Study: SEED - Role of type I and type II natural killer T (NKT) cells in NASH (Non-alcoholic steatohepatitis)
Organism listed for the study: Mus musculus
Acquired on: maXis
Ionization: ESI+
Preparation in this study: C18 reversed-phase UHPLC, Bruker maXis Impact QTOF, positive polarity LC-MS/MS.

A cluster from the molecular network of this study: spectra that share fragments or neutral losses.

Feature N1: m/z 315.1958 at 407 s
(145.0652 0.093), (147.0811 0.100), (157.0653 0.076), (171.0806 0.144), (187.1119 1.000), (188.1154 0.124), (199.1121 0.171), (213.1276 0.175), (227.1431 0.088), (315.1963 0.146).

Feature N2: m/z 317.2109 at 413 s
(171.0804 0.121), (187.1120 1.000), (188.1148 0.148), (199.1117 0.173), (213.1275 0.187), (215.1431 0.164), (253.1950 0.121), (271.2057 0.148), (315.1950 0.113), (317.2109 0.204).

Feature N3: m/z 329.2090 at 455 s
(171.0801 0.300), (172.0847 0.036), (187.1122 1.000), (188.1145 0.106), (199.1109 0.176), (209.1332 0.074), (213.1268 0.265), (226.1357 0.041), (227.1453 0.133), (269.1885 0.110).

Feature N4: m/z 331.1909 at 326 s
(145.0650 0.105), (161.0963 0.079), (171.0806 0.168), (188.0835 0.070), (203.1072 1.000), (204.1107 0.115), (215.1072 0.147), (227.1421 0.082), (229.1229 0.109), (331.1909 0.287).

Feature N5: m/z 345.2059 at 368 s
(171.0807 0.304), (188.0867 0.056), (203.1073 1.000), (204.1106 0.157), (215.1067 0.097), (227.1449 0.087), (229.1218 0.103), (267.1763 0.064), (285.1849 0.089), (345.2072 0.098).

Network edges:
N2 - N1: 2.0151 (+H2)
N3 - N2: 11.9981 (+C)
N4 - N1: 15.9951 (+O)
N5 - N3: 15.9968 (+O)

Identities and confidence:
N2: Level 3: C20H28O3 | [M+H]+ | 9-hydroxy-1,4a-dimethyl-7-propan-2-yl-2,3,4,9,10,10a-hexahydrophenanthrene-1-carboxylic acid or isomer | CC(C)c1ccc2c(c1)C(O)CC1C(C)(C(=O)O)CCCC21C
N1: Level 2: 1,4a-dimethyl-9-oxo-7-propan-2-yl-3,4,10,10a-tetrahydro-2H-phenanthrene-1-carboxylic acid | C20H26O3 | [M+H]+ | OC(=O)C1(C)CCCC2(C)c3ccc(C(C)C)cc3C(=O)CC12
N3: N2 +C, so C21H28O3 as [M+H]+; structure inferred from the neighbour only.
N4: Composition C20H27O4+; not identified further.
N5: Ion C21H29O4+, likely [M+H]+ of C21H28O4; structure open. Class: Prenol lipids.
